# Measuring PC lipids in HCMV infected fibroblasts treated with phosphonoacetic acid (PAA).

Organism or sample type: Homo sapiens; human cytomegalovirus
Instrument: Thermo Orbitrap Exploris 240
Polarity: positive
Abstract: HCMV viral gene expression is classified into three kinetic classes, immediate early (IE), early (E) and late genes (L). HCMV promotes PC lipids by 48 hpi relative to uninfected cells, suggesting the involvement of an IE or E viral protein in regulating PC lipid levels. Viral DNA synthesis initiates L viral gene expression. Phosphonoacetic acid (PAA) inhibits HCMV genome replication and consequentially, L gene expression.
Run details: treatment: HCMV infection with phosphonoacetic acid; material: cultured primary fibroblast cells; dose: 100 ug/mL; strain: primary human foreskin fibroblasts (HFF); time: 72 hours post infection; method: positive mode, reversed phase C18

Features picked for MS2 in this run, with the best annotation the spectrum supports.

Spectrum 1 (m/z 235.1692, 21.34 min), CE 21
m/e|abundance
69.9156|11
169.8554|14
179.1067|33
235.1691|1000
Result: Composition C15H23O2+; not identified further. Confidence 0.94.
Fragment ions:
235.1691 = precursor
179.1067 = C11H15O2+ (loss of C4H8)

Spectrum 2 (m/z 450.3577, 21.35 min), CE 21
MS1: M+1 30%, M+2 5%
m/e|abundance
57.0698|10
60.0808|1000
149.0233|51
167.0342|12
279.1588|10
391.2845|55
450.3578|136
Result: Composition C27H48NO4+; not identified further. Confidence 0.97.
Fragment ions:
450.3578 = precursor
391.2845 = C24H39O4+ (loss of C3H9N)
149.0233 = C8H5O3+
60.0808 = C3H10N+

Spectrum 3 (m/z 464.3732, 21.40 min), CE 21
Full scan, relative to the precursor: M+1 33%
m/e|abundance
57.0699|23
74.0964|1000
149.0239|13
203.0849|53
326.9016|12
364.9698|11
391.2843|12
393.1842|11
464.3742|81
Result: Tentative composition C28H50NO4+. Confidence 0.78.
Fragment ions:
464.3742 = precursor
74.0964 = C4H12N+

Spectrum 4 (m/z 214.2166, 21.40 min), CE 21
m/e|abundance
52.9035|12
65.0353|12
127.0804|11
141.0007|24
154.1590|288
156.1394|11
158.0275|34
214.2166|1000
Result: C13H28NO+; most likely C13H27NO as [M+H]+. No structure assigned. Confidence 0.94.
Fragment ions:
214.2166 = precursor
154.1590 = C10H20N+ (loss of C3H8O)

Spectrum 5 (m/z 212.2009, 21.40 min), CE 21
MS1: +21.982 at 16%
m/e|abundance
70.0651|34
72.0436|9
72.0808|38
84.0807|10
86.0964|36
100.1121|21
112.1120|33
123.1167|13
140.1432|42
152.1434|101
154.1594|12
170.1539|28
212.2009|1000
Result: Composition C13H26NO+; not identified further. Confidence 0.99.
Fragment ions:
212.2009 = precursor
170.1539 = C10H20NO+ (loss of C3H6)
154.1594 = C10H20N+ (loss of C3H6O)
152.1434 = C10H18N+ (loss of C3H8O)
140.1432 = C9H18N+ (loss of C4H8O)
123.1167 = C9H15+ (loss of C4H11NO)
112.1120 = C7H14N+ (loss of C6H12O)
100.1121 = C6H14N+ (loss of C7H12O)
86.0964 = C5H12N+ (loss of C8H14O)
84.0807 = C5H10N+ (loss of C8H16O)
72.0808 = C4H10N+ (loss of C9H16O)
72.0436 = C3H6NO+ (loss of C10H20)
70.0651 = C4H8N+ (loss of C9H18O)
